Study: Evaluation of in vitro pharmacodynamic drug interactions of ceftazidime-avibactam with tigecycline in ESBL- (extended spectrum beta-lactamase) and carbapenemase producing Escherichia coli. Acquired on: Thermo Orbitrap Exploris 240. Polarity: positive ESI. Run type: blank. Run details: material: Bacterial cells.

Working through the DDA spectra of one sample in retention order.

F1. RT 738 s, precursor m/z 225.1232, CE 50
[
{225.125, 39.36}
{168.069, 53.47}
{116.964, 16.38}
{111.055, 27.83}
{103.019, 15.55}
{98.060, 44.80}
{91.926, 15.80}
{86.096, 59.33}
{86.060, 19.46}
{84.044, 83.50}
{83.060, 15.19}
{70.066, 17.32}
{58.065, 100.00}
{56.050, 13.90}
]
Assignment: Composition C11H17N2O3+; not identified further.
Peaks: 225.125: C11H17N2O3+ precursor | 111.055: C5H7N2O+ (loss of C6H10O2) | 98.060: C5H8NO+ (loss of C6H9NO2) | 86.096: C5H12N+ (loss of C6H5NO3) | 86.060: C4H8NO+ (loss of C7H9NO2) | 84.044: C4H6NO+ (loss of C7H11NO2) | 83.060: C4H7N2+ (loss of C7H10O3) | 70.066: C4H8N+ (loss of C7H9NO3) | 58.065: C3H8N+ (loss of C8H9NO3) | 56.050: C3H6N+ (loss of C8H11NO3)

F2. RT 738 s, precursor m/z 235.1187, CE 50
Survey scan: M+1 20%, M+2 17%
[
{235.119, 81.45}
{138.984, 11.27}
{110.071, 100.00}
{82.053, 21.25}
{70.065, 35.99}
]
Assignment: [M+H]+ of C11H14N4O2: Cyclo(his-pro), O=C1C(Cc2cnc[nH]2)N=C(O)C2CCCN12.
Peaks: 235.119: C11H15N4O2+ precursor | 110.071: C5H8N3+ histidine immonium | 70.065: C4H8N+ pyrrolinium (proline/pyrrolidine immonium)
Structure candidates for C11H14N4O2 [M+H]+, most likely first: Cyclo(his-pro), O=C1C(Cc2cnc[nH]2)N=C(O)C2CCCN12 (0.96) | none of these (0.04)

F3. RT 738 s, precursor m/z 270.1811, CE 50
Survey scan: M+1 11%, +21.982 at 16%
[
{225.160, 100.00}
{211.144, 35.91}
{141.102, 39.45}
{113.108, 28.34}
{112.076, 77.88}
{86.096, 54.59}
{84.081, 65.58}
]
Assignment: Composition C13H24N3O3+; not identified further. Class: Carboxylic acids and derivatives.
Peaks: 225.160: C12H21N2O2+ (loss of CH3NO) | 211.144: C11H19N2O2+ (loss of C2H5NO) | 141.102: C7H13N2O+ (loss of C6H11NO2) | 113.108: C6H13N2+ (loss of C7H11NO3) | 112.076: C6H10NO+ (loss of C7H14N2O2) | 86.096: C5H12N+ (loss of C8H12N2O3) | 84.081: C5H10N+ (loss of C8H14N2O3)

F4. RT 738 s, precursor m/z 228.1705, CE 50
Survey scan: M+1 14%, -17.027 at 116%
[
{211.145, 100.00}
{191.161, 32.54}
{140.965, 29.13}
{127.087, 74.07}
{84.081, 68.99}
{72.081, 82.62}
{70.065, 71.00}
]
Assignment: Composition C11H22N3O2+; not identified further.
Peaks: 211.145: C11H19N2O2+ (loss of NH3) | 127.087: C6H11N2O+ (loss of C5H11NO) | 84.081: C5H10N+ (loss of C6H12N2O2) | 72.081: C4H10N+ (loss of C7H12N2O2) | 70.065: C4H8N+ (loss of C7H14N2O2)

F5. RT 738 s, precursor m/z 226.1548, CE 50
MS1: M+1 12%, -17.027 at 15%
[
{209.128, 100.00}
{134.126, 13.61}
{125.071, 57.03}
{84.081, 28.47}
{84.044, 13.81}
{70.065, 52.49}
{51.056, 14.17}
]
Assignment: Ion C11H20N3O2+, likely [M+H]+ of C11H19N3O2; structure open. Class: Carboxylic acids and derivatives.
Peaks: 209.128: C11H17N2O2+ (loss of NH3) | 125.071: C6H9N2O+ (loss of C5H11NO) | 84.081: C5H10N+ (loss of C6H10N2O2) | 84.044: C4H6NO+ (loss of C7H14N2O) | 70.065: C4H8N+ (loss of C7H12N2O2)
Structure candidates for C11H19N3O2 [M+H]+, most likely first: NCCCCC1NC(=O)C2CCCN2C1=O (0.30) | none of these (0.70)

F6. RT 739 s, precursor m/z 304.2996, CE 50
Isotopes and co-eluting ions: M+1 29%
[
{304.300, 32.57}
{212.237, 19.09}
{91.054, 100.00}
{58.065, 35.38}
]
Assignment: [M]+ of C21H38N: Benzododecinium, CCCCCCCCCCCC[N+](C)(C)Cc1ccccc1, or an isomer much like it. Class: Benzene and substituted derivatives.
Peaks: 304.300: C21H38N+ precursor | 212.237: C14H30N+ (loss of C7H8) | 91.054: C7H7+ | 58.065: C3H8N+
Structure candidates for C21H38N [M]+, most likely first: Benzododecinium, CCCCCCCCCCCC[N+](C)(C)Cc1ccccc1 (0.97) | none of these (0.03)

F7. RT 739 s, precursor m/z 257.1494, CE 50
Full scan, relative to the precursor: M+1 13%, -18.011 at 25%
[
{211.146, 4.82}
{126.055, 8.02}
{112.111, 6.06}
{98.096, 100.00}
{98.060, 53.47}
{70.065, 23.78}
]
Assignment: Ion C12H21N2O4+, likely [M+H]+ of C12H20N2O4; structure open.
Peaks: 126.055: C6H8NO2+ (loss of C6H13NO2) | 112.111: C7H14N+ (loss of C5H7NO4) | 98.096: C6H12N+ (loss of C6H9NO4) | 98.060: C5H8NO+ (loss of C7H13NO3) | 70.065: C4H8N+ (loss of C8H13NO4)
Structure candidates for C12H20N2O4 [M+H]+, most likely first: CCC(C)C(NC(=O)CN1CCCC1=O)C(=O)O (0.10) | CC(C)CC(NC(=O)C1CCCN1C=O)C(=O)O (in silico) (0.06) | CCC(C)C(NC(=O)C1CCCN1C=O)C(=O)O (in silico) (0.05) | CC(C)CC(NC(=O)CN1CCCC1=O)C(=O)O (0.03) | none of these (0.76)

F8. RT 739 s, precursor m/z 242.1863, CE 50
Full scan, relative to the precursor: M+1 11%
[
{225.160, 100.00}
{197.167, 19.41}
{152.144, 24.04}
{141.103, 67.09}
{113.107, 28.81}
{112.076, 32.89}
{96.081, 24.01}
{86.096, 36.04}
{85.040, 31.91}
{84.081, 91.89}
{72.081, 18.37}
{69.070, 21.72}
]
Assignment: Ion C12H24N3O2+, likely [M+H]+ of C12H23N3O2; structure open.
Peaks: 225.160: C12H21N2O2+ (loss of NH3) | 152.144: C10H18N+ (loss of C2H6N2O2) | 141.103: C7H13N2O+ (loss of C5H11NO) | 113.107: C6H13N2+ (loss of C6H11NO2) | 112.076: C6H10NO+ (loss of C6H14N2O) | 96.081: C6H10N+ (loss of C6H14N2O2) | 86.096: C5H12N+ (loss of C7H12N2O2) | 85.040: C3H5N2O+ (loss of C9H19NO) | 84.081: C5H10N+ (loss of C7H14N2O2) | 72.081: C4H10N+ (loss of C8H14N2O2) | 69.070: C5H9+ (loss of C7H15N3O2)
Structure candidates for C12H23N3O2 [M+H]+, most likely first: 3-(4-aminobutyl)-6-(2-methylpropyl)piperazine-2,5-dione, CC(C)CC1NC(=O)C(CCCCN)NC1=O (0.34) | 3-(4-aminobutyl)-6-[(2S)-butan-2-yl]piperazine-2,5-dione, CCC(C)C1NC(=O)C(CCCCN)NC1=O (in silico) (0.12) | none of these (0.54)

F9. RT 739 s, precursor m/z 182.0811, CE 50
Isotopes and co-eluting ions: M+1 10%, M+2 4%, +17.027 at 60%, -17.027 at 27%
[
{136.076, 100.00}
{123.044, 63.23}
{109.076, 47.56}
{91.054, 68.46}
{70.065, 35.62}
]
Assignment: Ion C9H12NO3+, likely [M+H]+ of C9H11NO3; structure open.
Peaks: 136.076: C8H10NO+ (loss of CH2O2) | 123.044: C7H7O2+ (loss of C2H5NO) | 91.054: C7H7+ (loss of C2H5NO3) | 70.065: C4H8N+ (loss of C5H4O3)
Structure candidates for C9H11NO3 [M+H]+, most likely first: 3-Hydroxyphenylalanine, NC(Cc1cccc(O)c1)C(=O)O (0.26) | Tyrosine, NC(Cc1ccc(O)cc1)C(=O)O (0.09) | none of these (0.65)

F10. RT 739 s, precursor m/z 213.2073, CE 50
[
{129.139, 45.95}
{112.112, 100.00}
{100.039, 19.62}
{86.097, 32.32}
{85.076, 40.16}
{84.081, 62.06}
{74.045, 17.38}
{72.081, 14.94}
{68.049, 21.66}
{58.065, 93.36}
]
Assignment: Composition C11H25N4+; not identified further.
Peaks: 129.139: C7H17N2+ (loss of C4H8N2) | 112.112: C7H14N+ (loss of C4H11N3) | 86.097: C5H12N+ (loss of C6H13N3) | 85.076: C4H9N2+ (loss of C7H16N2) | 84.081: C5H10N+ (loss of C6H15N3) | 72.081: C4H10N+ (loss of C7H15N3) | 68.049: C4H6N+ (loss of C7H19N3) | 58.065: C3H8N+ (loss of C8H17N3)

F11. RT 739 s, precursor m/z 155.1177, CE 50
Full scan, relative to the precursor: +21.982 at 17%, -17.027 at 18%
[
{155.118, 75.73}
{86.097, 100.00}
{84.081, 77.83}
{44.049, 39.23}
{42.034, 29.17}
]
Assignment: Composition C8H15N2O+; not identified further.
Peaks: 155.118: C8H15N2O+ precursor | 86.097: C5H12N+ (loss of C3H3NO) | 84.081: C5H10N+ (loss of C3H5NO) | 44.049: C2H6N+ (loss of C6H9NO) | 42.034: C2H4N+ (loss of C6H11NO)

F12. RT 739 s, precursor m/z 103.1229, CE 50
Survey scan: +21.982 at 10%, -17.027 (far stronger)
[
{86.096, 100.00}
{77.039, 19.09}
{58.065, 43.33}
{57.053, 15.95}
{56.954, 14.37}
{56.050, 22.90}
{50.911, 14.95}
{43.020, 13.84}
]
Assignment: Ion C5H15N2+, likely [M+H]+ of C5H14N2; structure open. Class: Organonitrogen compounds.
Peaks: 86.096: C5H12N+ (loss of NH3) | 58.065: C3H8N+ (loss of C2H7N) | 56.050: C3H6N+ (loss of C2H9N)
Structure candidates for C5H14N2 [M+H]+, most likely first: Dimethylaminopropylamine, CN(C)CCCN (0.12) | Cadaverine, NCCCCCN (0.05) | N'-ethylpropane-1,3-diamine, CCNCCCN (0.04) | none of these (0.79)

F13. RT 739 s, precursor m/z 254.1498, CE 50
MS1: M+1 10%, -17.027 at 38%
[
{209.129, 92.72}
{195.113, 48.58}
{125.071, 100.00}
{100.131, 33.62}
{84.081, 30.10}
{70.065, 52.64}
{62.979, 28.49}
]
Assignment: Composition C12H20N3O3+; not identified further. Class: Carboxylic acids and derivatives.
Peaks: 209.129: C11H17N2O2+ (loss of CH3NO) | 195.113: C10H15N2O2+ (loss of C2H5NO) | 125.071: C6H9N2O+ (loss of C6H11NO2) | 84.081: C5H10N+ (loss of C7H10N2O3) | 70.065: C4H8N+ (loss of C8H12N2O3)

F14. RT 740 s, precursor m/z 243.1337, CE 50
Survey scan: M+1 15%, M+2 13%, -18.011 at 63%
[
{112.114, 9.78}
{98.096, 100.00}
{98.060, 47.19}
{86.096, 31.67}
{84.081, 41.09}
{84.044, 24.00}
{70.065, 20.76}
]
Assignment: Composition C11H19N2O4+; not identified further.
Peaks: 98.096: C6H12N+ (loss of C5H7NO4) | 98.060: C5H8NO+ (loss of C6H11NO3) | 86.096: C5H12N+ (loss of C6H7NO4) | 84.081: C5H10N+ (loss of C6H9NO4) | 84.044: C4H6NO+ (loss of C7H13NO3) | 70.065: C4H8N+ (loss of C7H11NO4)

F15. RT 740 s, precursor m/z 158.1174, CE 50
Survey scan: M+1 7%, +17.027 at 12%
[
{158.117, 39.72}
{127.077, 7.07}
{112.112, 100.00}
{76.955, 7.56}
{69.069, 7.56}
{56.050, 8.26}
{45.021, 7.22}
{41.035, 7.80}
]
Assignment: Ion C8H16NO2+, likely [M+H]+ of C8H15NO2; structure open. Class: Carboxylic acids and derivatives.
Peaks: 158.117: C8H16NO2+ precursor | 112.112: C7H14N+ (loss of CH2O2) | 69.069: C5H9+ (loss of C3H7NO2) | 56.050: C3H6N+ (loss of C5H10O2)
Structure candidates for C8H15NO2 [M+H]+, most likely first: 2-(ethenylamino)-4-methylpentanoic acid, C=CNC(CC(C)C)C(=O)O (0.18) | 2-methyl-4-(2-methylpropyl)-1,3-oxazolidin-5-one, CC(C)CC1NC(C)OC1=O (0.09) | 2-(pentylideneamino)propanoic acid, CCCCC=NC(C)C(=O)O (0.06) | C=CNC(C(=O)O)C(C)CC (in silico) (0.05) | none of these (0.62)

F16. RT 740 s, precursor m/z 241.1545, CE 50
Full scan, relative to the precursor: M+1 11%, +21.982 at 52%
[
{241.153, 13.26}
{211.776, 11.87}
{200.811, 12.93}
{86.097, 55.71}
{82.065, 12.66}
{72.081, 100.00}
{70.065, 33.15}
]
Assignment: Composition C12H21N2O3+; not identified further. Class: Carboxylic acids and derivatives.
Peaks: 241.153: C12H21N2O3+ precursor | 86.097: C5H12N+ (loss of C7H9NO3) | 82.065: C5H8N+ (loss of C7H13NO3) | 72.081: C4H10N+ (loss of C8H11NO3) | 70.065: C4H8N+ (loss of C8H13NO3)

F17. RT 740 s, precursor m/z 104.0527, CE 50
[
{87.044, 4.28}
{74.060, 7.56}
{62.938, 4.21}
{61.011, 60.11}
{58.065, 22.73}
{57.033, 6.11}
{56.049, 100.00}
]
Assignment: Composition C4H10NS+; not identified further. Possibly formed in the source.
Peaks: 61.011: C2H5S+ (loss of C2H5N) | 58.065: C3H8N+ (loss of CH2S) | 56.049: C3H6N+ (loss of CH4S)

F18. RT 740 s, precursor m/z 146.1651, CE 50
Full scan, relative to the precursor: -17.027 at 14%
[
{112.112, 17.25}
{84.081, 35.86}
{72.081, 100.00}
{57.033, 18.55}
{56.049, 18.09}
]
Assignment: Ion C7H20N3+, likely [M+H]+ of C7H19N3; structure open. Class: Organonitrogen compounds.
Peaks: 72.081: C4H10N+ (loss of C3H10N2) | 56.049: C3H6N+ (loss of C4H14N2)
Structure candidates for C7H19N3 [M+H]+, most likely first: spermidine, NCCCCNCCCN (0.30) | 1-N-(3-aminopropyl)-2-methylpropane-1,2-diamine, CC(C)(N)CNCCCN (0.08) | none of these (0.62)

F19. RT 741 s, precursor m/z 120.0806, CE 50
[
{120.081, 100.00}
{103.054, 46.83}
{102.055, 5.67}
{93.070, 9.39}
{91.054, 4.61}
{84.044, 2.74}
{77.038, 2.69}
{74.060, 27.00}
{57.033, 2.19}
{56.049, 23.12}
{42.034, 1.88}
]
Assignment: Composition C8H10N+; not identified further. Possibly formed in the source.
Peaks: 120.081: C8H10N+ precursor | 103.054: C8H7+ (loss of NH3) | 93.070: C7H9+ (loss of HCN) | 91.054: C7H7+ (loss of CH3N) | 77.038: C6H5+ (loss of C2H5N) | 56.049: C3H6N+ (loss of C5H4) | 42.034: C2H4N+ (loss of C6H6)

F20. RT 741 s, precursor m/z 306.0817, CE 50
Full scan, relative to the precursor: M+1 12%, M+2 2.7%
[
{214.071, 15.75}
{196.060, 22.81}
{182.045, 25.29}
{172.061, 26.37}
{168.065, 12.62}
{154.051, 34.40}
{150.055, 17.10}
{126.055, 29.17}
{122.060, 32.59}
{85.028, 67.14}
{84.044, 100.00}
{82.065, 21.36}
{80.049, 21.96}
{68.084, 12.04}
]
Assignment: Ion C11H16NO9+, likely [M+H]+ of C11H15NO9; structure open. Class: Carboxylic acids and derivatives.
Peaks: 214.071: C9H12NO5+ (loss of C2H4O4) | 196.060: C9H10NO4+ (loss of C2H6O5) | 182.045: C8H8NO4+ (loss of C3H8O5) | 172.061: C7H10NO4+ (loss of C4H6O5) | 168.065: C8H10NO3+ (loss of C3H6O6) | 150.055: C8H8NO2+ (loss of C3H8O7) | 126.055: C6H8NO2+ (loss of C5H8O7) | 122.060: C7H8NO+ (loss of C4H8O8) | 85.028: C4H5O2+ | 84.044: C4H6NO+ | 82.065: C5H8N+ | 80.049: C5H6N+
